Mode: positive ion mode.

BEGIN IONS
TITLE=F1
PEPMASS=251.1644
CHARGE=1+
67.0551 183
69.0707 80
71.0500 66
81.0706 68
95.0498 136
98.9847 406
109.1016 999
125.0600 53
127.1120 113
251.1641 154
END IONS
Likely formula C15H22O3 ([M+H]+, ion C15H23O3+). (p = 0.92). CE 27.5.
Assigned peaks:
m/z 251.1641 C15H23O3+ (precursor)
m/z 127.1120 C8H15O+
m/z 125.0600 C7H9O2+
m/z 109.1016 C8H13+
m/z 95.0498 C6H7O+
m/z 81.0706 C6H9+
m/z 71.0500 C4H7O+
m/z 69.0707 C5H9+
m/z 67.0551 C5H7+

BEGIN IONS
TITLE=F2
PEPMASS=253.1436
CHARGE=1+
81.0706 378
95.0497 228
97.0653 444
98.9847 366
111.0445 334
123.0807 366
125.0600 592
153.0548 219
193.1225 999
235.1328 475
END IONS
Ion formula C14H21O4+; adduct and structure open. (p = 0.99). CE 27.5.
Assigned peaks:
m/z 235.1328 C14H19O3+ loss of H2O
m/z 193.1225 C12H17O2+ loss of C2H4O2
m/z 153.0548 C8H9O3+
m/z 125.0600 C7H9O2+
m/z 123.0807 C8H11O+
m/z 111.0445 C6H7O2+
m/z 97.0653 C6H9O+
m/z 95.0497 C6H7O+
m/z 81.0706 C6H9+

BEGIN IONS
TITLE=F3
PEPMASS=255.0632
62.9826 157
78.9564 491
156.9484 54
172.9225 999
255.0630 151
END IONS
Unassigned. CE 27.5.

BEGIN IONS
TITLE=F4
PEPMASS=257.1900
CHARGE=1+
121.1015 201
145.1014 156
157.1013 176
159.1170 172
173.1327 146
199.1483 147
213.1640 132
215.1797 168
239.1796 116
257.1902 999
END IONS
Ion formula C18H25O+; adduct and structure open. Likely class: Prenol lipids. (p = 1.00). CE 27.5.
Assigned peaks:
m/z 257.1902 C18H25O+ (precursor)
m/z 239.1796 C18H23+ loss of H2O
m/z 215.1797 C16H23+ loss of C2H2O
m/z 213.1640 C16H21+ loss of C2H4O
m/z 199.1483 C15H19+ loss of C3H6O
m/z 173.1327 C13H17+ loss of C5H8O
m/z 159.1170 C12H15+ loss of C6H10O
m/z 157.1013 C12H13+
m/z 145.1014 C11H13+
m/z 121.1015 C9H13+

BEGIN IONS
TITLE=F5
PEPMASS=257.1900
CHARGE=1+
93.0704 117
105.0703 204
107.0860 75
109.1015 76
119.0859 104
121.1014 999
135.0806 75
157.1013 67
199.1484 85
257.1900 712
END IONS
Ion formula C18H25O+; adduct and structure open. Likely class: Prenol lipids. (p = 1.00). CE 27.5.
Assigned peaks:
m/z 257.1900 C18H25O+ (precursor)
m/z 199.1484 C15H19+ loss of C3H6O
m/z 157.1013 C12H13+
m/z 135.0806 C9H11O+
m/z 121.1014 C9H13+
m/z 119.0859 C9H11+
m/z 109.1015 C8H13+
m/z 107.0860 C8H11+
m/z 105.0703 C8H9+
m/z 93.0704 C7H9+

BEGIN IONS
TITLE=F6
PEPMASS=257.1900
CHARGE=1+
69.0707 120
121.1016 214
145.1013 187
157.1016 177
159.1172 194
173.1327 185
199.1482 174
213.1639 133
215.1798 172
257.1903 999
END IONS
Ion formula C18H25O+; adduct and structure open. Likely class: Prenol lipids. (p = 1.00). CE 27.5.
Assigned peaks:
m/z 257.1903 C18H25O+ (precursor)
m/z 215.1798 C16H23+ loss of C2H2O
m/z 213.1639 C16H21+ loss of C2H4O
m/z 199.1482 C15H19+ loss of C3H6O
m/z 173.1327 C13H17+ loss of C5H8O
m/z 159.1172 C12H15+ loss of C6H10O
m/z 157.1016 C12H13+
m/z 145.1013 C11H13+
m/z 121.1016 C9H13+
m/z 69.0707 C5H9+

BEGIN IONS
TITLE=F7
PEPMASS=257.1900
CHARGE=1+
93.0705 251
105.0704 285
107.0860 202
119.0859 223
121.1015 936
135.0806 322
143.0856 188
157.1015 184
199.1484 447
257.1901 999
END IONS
Ion formula C18H25O+; adduct and structure open. Likely class: Prenol lipids. (p = 1.00). CE 27.5.
Assigned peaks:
m/z 257.1901 C18H25O+ (precursor)
m/z 199.1484 C15H19+ loss of C3H6O
m/z 157.1015 C12H13+
m/z 143.0856 C11H11+
m/z 135.0806 C9H11O+
m/z 121.1015 C9H13+
m/z 119.0859 C9H11+
m/z 107.0860 C8H11+
m/z 105.0704 C8H9+
m/z 93.0705 C7H9+

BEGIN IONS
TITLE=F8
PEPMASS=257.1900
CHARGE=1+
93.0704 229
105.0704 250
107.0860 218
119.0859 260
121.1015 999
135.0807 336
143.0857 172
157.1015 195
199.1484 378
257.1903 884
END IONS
Ion formula C18H25O+; adduct and structure open. Likely class: Prenol lipids. (p = 1.00). CE 27.5.
Assigned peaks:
m/z 257.1903 C18H25O+ (precursor)
m/z 199.1484 C15H19+ loss of C3H6O
m/z 157.1015 C12H13+
m/z 143.0857 C11H11+
m/z 135.0807 C9H11O+
m/z 121.1015 C9H13+
m/z 119.0859 C9H11+
m/z 107.0860 C8H11+
m/z 105.0704 C8H9+
m/z 93.0704 C7H9+

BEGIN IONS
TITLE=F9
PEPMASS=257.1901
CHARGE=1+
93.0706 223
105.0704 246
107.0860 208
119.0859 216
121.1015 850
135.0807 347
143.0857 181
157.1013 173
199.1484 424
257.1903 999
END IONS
Ion formula C18H25O+; adduct and structure open. Likely class: Prenol lipids. (p = 1.00). CE 27.5.
Assigned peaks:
m/z 257.1903 C18H25O+ (precursor)
m/z 199.1484 C15H19+ loss of C3H6O
m/z 157.1013 C12H13+
m/z 143.0857 C11H11+
m/z 135.0807 C9H11O+
m/z 121.1015 C9H13+
m/z 119.0859 C9H11+
m/z 107.0860 C8H11+
m/z 105.0704 C8H9+
m/z 93.0706 C7H9+

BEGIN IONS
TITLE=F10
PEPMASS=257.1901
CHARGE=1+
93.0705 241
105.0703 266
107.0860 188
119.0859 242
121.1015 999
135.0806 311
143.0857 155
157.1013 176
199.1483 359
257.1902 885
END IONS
Ion formula C18H25O+; adduct and structure open. Likely class: Prenol lipids. (p = 1.00). CE 27.5.
Assigned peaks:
m/z 257.1902 C18H25O+ (precursor)
m/z 199.1483 C15H19+ loss of C3H6O
m/z 157.1013 C12H13+
m/z 143.0857 C11H11+
m/z 135.0806 C9H11O+
m/z 121.1015 C9H13+
m/z 119.0859 C9H11+
m/z 107.0860 C8H11+
m/z 105.0703 C8H9+
m/z 93.0705 C7H9+

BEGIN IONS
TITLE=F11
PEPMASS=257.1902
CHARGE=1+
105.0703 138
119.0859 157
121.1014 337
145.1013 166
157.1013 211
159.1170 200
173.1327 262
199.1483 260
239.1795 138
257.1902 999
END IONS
Ion formula C18H25O+; adduct and structure open. Likely class: Prenol lipids. (p = 1.00). CE 27.5.
Assigned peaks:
m/z 257.1902 C18H25O+ (precursor)
m/z 239.1795 C18H23+ loss of H2O
m/z 199.1483 C15H19+ loss of C3H6O
m/z 173.1327 C13H17+ loss of C5H8O
m/z 159.1170 C12H15+ loss of C6H10O
m/z 157.1013 C12H13+
m/z 145.1013 C11H13+
m/z 121.1014 C9H13+
m/z 119.0859 C9H11+
m/z 105.0703 C8H9+

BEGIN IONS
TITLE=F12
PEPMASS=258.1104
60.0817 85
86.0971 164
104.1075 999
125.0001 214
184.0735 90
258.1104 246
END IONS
No confident match or formula. CE 27.5.

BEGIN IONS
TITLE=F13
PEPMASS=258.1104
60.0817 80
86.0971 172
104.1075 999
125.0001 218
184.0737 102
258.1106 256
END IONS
Not annotated. CE 27.5.

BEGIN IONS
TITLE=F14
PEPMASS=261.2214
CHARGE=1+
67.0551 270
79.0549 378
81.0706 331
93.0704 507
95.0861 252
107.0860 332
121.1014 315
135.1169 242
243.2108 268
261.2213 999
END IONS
Ion formula C18H29O+; adduct and structure open. (p = 1.00). CE 27.5.
Assigned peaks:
m/z 261.2213 C18H29O+ (precursor)
m/z 243.2108 C18H27+ loss of H2O
m/z 135.1169 C10H15+
m/z 121.1014 C9H13+
m/z 107.0860 C8H11+
m/z 95.0861 C7H11+
m/z 93.0704 C7H9+
m/z 81.0706 C6H9+
m/z 79.0549 C6H7+
m/z 67.0551 C5H7+

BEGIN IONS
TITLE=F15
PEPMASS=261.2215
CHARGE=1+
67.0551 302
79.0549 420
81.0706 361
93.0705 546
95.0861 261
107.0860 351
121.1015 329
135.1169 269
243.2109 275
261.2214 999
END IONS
Ion formula C18H29O+; adduct and structure open. (p = 1.00). CE 27.5.
Assigned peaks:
m/z 261.2214 C18H29O+ (precursor)
m/z 243.2109 C18H27+ loss of H2O
m/z 135.1169 C10H15+
m/z 121.1015 C9H13+
m/z 107.0860 C8H11+
m/z 95.0861 C7H11+
m/z 93.0705 C7H9+
m/z 81.0706 C6H9+
m/z 79.0549 C6H7+
m/z 67.0551 C5H7+

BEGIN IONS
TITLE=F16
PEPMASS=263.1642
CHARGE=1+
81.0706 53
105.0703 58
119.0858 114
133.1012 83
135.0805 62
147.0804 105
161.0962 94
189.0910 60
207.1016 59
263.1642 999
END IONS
Ion formula C16H23O3+; adduct and structure open. (p = 1.00). CE 27.5.
Assigned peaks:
m/z 263.1642 C16H23O3+ (precursor)
m/z 207.1016 C12H15O3+ loss of C4H8
m/z 189.0910 C12H13O2+ loss of C4H10O
m/z 161.0962 C11H13O+
m/z 147.0804 C10H11O+
m/z 135.0805 C9H11O+
m/z 133.1012 C10H13+
m/z 119.0858 C9H11+
m/z 105.0703 C8H9+
m/z 81.0706 C6H9+

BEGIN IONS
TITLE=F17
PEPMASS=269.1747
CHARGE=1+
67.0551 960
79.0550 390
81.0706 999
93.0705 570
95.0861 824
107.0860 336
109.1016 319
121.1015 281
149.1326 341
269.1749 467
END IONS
Ion formula C15H25O4+; adduct and structure open. (p = 1.00). CE 27.5.
Assigned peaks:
m/z 269.1749 C15H25O4+ (precursor)
m/z 149.1326 C11H17+
m/z 121.1015 C9H13+
m/z 109.1016 C8H13+
m/z 107.0860 C8H11+
m/z 95.0861 C7H11+
m/z 93.0705 C7H9+
m/z 81.0706 C6H9+
m/z 79.0550 C6H7+
m/z 67.0551 C5H7+

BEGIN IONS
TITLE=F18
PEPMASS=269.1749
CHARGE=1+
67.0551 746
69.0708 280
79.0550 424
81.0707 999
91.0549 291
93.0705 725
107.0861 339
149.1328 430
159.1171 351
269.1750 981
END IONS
Ion formula C15H25O4+; adduct and structure open. (p = 1.00). CE 27.5.
Assigned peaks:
m/z 269.1750 C15H25O4+ (precursor)
m/z 159.1171 C12H15+
m/z 149.1328 C11H17+
m/z 107.0861 C8H11+
m/z 93.0705 C7H9+
m/z 91.0549 C7H7+
m/z 81.0707 C6H9+
m/z 79.0550 C6H7+
m/z 69.0708 C5H9+
m/z 67.0551 C5H7+

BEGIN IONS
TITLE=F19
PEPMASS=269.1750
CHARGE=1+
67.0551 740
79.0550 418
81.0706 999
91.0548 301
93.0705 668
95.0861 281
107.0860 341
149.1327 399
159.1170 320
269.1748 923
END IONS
Ion formula C15H25O4+; adduct and structure open. (p = 1.00). CE 27.5.
Assigned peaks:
m/z 269.1748 C15H25O4+ (precursor)
m/z 159.1170 C12H15+
m/z 149.1327 C11H17+
m/z 107.0860 C8H11+
m/z 95.0861 C7H11+
m/z 93.0705 C7H9+
m/z 91.0548 C7H7+
m/z 81.0706 C6H9+
m/z 79.0550 C6H7+
m/z 67.0551 C5H7+

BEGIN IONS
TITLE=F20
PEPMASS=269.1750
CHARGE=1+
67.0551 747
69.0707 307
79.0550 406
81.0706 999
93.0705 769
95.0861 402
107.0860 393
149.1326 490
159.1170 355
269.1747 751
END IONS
Ion formula C15H25O4+; adduct and structure open. (p = 1.00). CE 27.5.
Assigned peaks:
m/z 269.1747 C15H25O4+ (precursor)
m/z 159.1170 C12H15+
m/z 149.1326 C11H17+
m/z 107.0860 C8H11+
m/z 95.0861 C7H11+
m/z 93.0705 C7H9+
m/z 81.0706 C6H9+
m/z 79.0550 C6H7+
m/z 69.0707 C5H9+
m/z 67.0551 C5H7+

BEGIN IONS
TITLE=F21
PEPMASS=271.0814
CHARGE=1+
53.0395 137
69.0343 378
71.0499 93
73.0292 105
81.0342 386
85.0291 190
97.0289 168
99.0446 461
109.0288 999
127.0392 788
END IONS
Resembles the [M+H]+ spectrum of 4,6-O-Benzylidene-D-glucopyranose (OC1OC2COC(c3ccccc3)OC2C(O)C1O, m/z 269.1020); the precursor differs by +O -CH2. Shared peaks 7, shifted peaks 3. Ion C12H15O7+, neutral C12H14O7. The scaffold is a hypothesis. CE 27.5.
Assigned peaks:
m/z 127.0392 C6H7O3+
m/z 109.0288 C6H5O2+
m/z 99.0446 C5H7O2+
m/z 97.0289 C5H5O2+
m/z 85.0291 C4H5O2+
m/z 81.0342 C5H5O+
m/z 69.0343 C4H5O+

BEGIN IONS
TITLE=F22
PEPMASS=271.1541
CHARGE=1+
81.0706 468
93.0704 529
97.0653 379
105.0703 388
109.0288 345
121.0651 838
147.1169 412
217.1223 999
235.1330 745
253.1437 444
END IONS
Ion C14H23O5+; neutral C14H22O5, RDBE 4; structure open. CE 27.5.
Assigned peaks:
m/z 253.1437 C14H21O4+ loss of H2O
m/z 235.1330 C14H19O3+ loss of 2 H2O
m/z 217.1223 C14H17O2+ loss of 3 H2O
m/z 147.1169 C11H15+
m/z 121.0651 C8H9O+
m/z 109.0288 C6H5O2+
m/z 105.0703 C8H9+
m/z 97.0653 C6H9O+
m/z 93.0704 C7H9+
m/z 81.0706 C6H9+

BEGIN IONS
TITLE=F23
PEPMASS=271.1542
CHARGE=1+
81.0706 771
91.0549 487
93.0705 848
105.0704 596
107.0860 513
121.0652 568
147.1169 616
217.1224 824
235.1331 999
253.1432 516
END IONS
Ion formula C14H23O5+; adduct and structure open. (p = 0.99). CE 27.5.
Assigned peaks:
m/z 253.1432 C14H21O4+ loss of H2O
m/z 235.1331 C14H19O3+ loss of 2 H2O
m/z 217.1224 C14H17O2+ loss of 3 H2O
m/z 147.1169 C11H15+
m/z 121.0652 C8H9O+
m/z 107.0860 C8H11+
m/z 105.0704 C8H9+
m/z 93.0705 C7H9+
m/z 91.0549 C7H7+
m/z 81.0706 C6H9+

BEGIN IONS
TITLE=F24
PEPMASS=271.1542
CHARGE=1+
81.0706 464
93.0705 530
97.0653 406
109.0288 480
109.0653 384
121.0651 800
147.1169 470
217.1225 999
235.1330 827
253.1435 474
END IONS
Ion formula C14H23O5+; adduct and structure open. (p = 0.99). CE 27.5.
Assigned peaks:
m/z 253.1435 C14H21O4+ loss of H2O
m/z 235.1330 C14H19O3+ loss of 2 H2O
m/z 217.1225 C14H17O2+ loss of 3 H2O
m/z 147.1169 C11H15+
m/z 121.0651 C8H9O+
m/z 109.0653 C7H9O+
m/z 109.0288 C6H5O2+
m/z 97.0653 C6H9O+
m/z 93.0705 C7H9+
m/z 81.0706 C6H9+

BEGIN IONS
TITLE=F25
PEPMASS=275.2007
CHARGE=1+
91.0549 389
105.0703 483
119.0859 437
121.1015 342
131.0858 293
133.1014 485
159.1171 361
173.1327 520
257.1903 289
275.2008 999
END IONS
Ion formula C18H27O2+; adduct and structure open. Likely class: Prenol lipids. (p = 1.00). CE 27.5.
Assigned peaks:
m/z 275.2008 C18H27O2+ (precursor)
m/z 257.1903 C18H25O+ loss of H2O
m/z 173.1327 C13H17+
m/z 159.1171 C12H15+
m/z 133.1014 C10H13+
m/z 131.0858 C10H11+
m/z 121.1015 C9H13+
m/z 119.0859 C9H11+
m/z 105.0703 C8H9+
m/z 91.0549 C7H7+

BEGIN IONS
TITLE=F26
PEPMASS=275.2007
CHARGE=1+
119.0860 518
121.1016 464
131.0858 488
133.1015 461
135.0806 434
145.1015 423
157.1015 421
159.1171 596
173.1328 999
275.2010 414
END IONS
Ion formula C18H27O2+; adduct and structure open. Likely class: Prenol lipids. (p = 1.00). CE 27.5.
Assigned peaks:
m/z 275.2010 C18H27O2+ (precursor)
m/z 173.1328 C13H17+
m/z 159.1171 C12H15+
m/z 157.1015 C12H13+
m/z 145.1015 C11H13+
m/z 135.0806 C9H11O+
m/z 133.1015 C10H13+
m/z 131.0858 C10H11+
m/z 121.1016 C9H13+
m/z 119.0860 C9H11+

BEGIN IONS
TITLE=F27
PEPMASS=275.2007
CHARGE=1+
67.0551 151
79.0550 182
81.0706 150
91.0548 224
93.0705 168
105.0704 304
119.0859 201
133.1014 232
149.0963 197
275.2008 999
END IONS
Ion formula C18H27O2+; adduct and structure open. Likely class: Fatty Acyls. (p = 1.00). CE 27.5.
Assigned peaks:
m/z 275.2008 C18H27O2+ (precursor)
m/z 149.0963 C10H13O+
m/z 133.1014 C10H13+
m/z 119.0859 C9H11+
m/z 105.0704 C8H9+
m/z 93.0705 C7H9+
m/z 91.0548 C7H7+
m/z 81.0706 C6H9+
m/z 79.0550 C6H7+
m/z 67.0551 C5H7+

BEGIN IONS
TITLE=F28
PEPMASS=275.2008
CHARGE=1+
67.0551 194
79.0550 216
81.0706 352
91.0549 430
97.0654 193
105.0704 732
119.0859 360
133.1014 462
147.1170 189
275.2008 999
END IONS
Ion formula C18H27O2+; adduct and structure open. Likely class: Fatty Acyls. (p = 1.00). CE 27.5.
Assigned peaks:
m/z 275.2008 C18H27O2+ (precursor)
m/z 147.1170 C11H15+
m/z 133.1014 C10H13+
m/z 119.0859 C9H11+
m/z 105.0704 C8H9+
m/z 97.0654 C6H9O+
m/z 91.0549 C7H7+
m/z 81.0706 C6H9+
m/z 79.0550 C6H7+
m/z 67.0551 C5H7+

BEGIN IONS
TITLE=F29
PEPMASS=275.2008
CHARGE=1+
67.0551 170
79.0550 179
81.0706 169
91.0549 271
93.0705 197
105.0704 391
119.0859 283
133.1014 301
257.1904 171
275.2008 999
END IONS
Ion formula C18H27O2+; adduct and structure open. Likely class: Fatty Acyls. (p = 1.00). CE 27.5.
Assigned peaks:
m/z 275.2008 C18H27O2+ (precursor)
m/z 257.1904 C18H25O+ loss of H2O
m/z 133.1014 C10H13+
m/z 119.0859 C9H11+
m/z 105.0704 C8H9+
m/z 93.0705 C7H9+
m/z 91.0549 C7H7+
m/z 81.0706 C6H9+
m/z 79.0550 C6H7+
m/z 67.0551 C5H7+

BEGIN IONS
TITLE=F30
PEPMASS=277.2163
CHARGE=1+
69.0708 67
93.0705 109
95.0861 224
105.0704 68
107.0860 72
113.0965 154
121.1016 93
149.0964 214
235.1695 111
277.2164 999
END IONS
Ion formula C18H29O2+; adduct and structure open. (p = 1.00). CE 27.5.
Assigned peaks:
m/z 277.2164 C18H29O2+ (precursor)
m/z 235.1695 C15H23O2+ loss of C3H6
m/z 149.0964 C10H13O+
m/z 121.1016 C9H13+
m/z 113.0965 C7H13O+
m/z 107.0860 C8H11+
m/z 105.0704 C8H9+
m/z 95.0861 C7H11+
m/z 93.0705 C7H9+
m/z 69.0708 C5H9+

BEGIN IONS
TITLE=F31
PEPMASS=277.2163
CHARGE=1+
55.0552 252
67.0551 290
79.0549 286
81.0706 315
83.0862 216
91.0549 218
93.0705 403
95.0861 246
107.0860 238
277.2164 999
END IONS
Ion formula C18H29O2+; adduct and structure open. (p = 1.00). CE 27.5.
Assigned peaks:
m/z 277.2164 C18H29O2+ (precursor)
m/z 107.0860 C8H11+
m/z 95.0861 C7H11+
m/z 93.0705 C7H9+
m/z 91.0549 C7H7+
m/z 83.0862 C6H11+
m/z 81.0706 C6H9+
m/z 79.0549 C6H7+
m/z 67.0551 C5H7+
m/z 55.0552 C4H7+

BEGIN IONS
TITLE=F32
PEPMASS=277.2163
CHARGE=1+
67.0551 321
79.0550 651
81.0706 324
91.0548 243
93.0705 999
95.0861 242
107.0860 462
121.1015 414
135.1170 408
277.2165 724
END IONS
Ion formula C18H29O2+; adduct and structure open. (p = 1.00). CE 27.5.
Assigned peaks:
m/z 277.2165 C18H29O2+ (precursor)
m/z 135.1170 C10H15+
m/z 121.1015 C9H13+
m/z 107.0860 C8H11+
m/z 95.0861 C7H11+
m/z 93.0705 C7H9+
m/z 91.0548 C7H7+
m/z 81.0706 C6H9+
m/z 79.0550 C6H7+
m/z 67.0551 C5H7+

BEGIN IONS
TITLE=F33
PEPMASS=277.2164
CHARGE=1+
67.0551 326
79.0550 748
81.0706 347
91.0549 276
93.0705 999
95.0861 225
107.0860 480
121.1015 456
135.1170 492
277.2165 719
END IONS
Ion formula C18H29O2+; adduct and structure open. Likely class: Fatty Acyls. (p = 1.00). CE 27.5.
Assigned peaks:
m/z 277.2165 C18H29O2+ (precursor)
m/z 135.1170 C10H15+
m/z 121.1015 C9H13+
m/z 107.0860 C8H11+
m/z 95.0861 C7H11+
m/z 93.0705 C7H9+
m/z 91.0549 C7H7+
m/z 81.0706 C6H9+
m/z 79.0550 C6H7+
m/z 67.0551 C5H7+

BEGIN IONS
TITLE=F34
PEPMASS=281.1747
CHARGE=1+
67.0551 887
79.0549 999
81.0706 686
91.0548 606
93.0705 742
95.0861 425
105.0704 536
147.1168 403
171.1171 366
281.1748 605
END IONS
Ion formula C16H25O4+; adduct and structure open. (p = 1.00). CE 27.5.
Assigned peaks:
m/z 281.1748 C16H25O4+ (precursor)
m/z 171.1171 C13H15+
m/z 147.1168 C11H15+
m/z 105.0704 C8H9+
m/z 95.0861 C7H11+
m/z 93.0705 C7H9+
m/z 91.0548 C7H7+
m/z 81.0706 C6H9+
m/z 79.0549 C6H7+
m/z 67.0551 C5H7+

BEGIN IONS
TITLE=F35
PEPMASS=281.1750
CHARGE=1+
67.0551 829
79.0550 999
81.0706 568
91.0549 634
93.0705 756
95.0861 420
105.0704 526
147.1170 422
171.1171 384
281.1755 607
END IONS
Ion formula C16H25O4+; adduct and structure open. (p = 1.00). CE 27.5.
Assigned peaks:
m/z 281.1755 C16H25O4+ (precursor)
m/z 171.1171 C13H15+
m/z 147.1170 C11H15+
m/z 105.0704 C8H9+
m/z 95.0861 C7H11+
m/z 93.0705 C7H9+
m/z 91.0549 C7H7+
m/z 81.0706 C6H9+
m/z 79.0550 C6H7+
m/z 67.0551 C5H7+

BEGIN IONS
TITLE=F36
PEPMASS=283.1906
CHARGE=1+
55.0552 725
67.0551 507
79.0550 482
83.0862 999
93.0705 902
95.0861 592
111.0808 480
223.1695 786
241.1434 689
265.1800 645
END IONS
Ion formula C16H27O4+; adduct and structure open. (p = 0.99). CE 27.5.
Assigned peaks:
m/z 265.1800 C16H25O3+ loss of H2O
m/z 241.1434 C13H21O4+ loss of C3H6
m/z 223.1695 C14H23O2+ loss of C2H4O2
m/z 111.0808 C7H11O+
m/z 95.0861 C7H11+
m/z 93.0705 C7H9+
m/z 83.0862 C6H11+
m/z 79.0550 C6H7+
m/z 67.0551 C5H7+
m/z 55.0552 C4H7+

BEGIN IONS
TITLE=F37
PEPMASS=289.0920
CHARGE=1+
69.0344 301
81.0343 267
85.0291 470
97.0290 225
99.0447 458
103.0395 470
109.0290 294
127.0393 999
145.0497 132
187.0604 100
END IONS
Ion formula C12H17O8+; adduct and structure open. (p = 1.00). CE 27.5.
Assigned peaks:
m/z 187.0604 C8H11O5+
m/z 145.0497 C6H9O4+
m/z 127.0393 C6H7O3+
m/z 109.0290 C6H5O2+
m/z 103.0395 C4H7O3+
m/z 99.0447 C5H7O2+
m/z 97.0290 C5H5O2+
m/z 85.0291 C4H5O2+
m/z 81.0343 C5H5O+
m/z 69.0344 C4H5O+

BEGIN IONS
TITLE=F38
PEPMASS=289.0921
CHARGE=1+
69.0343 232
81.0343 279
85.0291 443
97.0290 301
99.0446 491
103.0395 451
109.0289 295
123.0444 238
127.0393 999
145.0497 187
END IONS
Ion formula C12H17O8+; adduct and structure open. (p = 1.00). CE 27.5.
Assigned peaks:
m/z 145.0497 C6H9O4+
m/z 127.0393 C6H7O3+
m/z 123.0444 C7H7O2+
m/z 109.0289 C6H5O2+
m/z 103.0395 C4H7O3+
m/z 99.0446 C5H7O2+
m/z 97.0290 C5H5O2+
m/z 85.0291 C4H5O2+
m/z 81.0343 C5H5O+
m/z 69.0343 C4H5O+

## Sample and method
Organism listed for the study: Begonia cucullata
Acquired on: Q Exactive
Study: Reference metabolome of Begonia cucullata, several tissues, redundant spectra removed
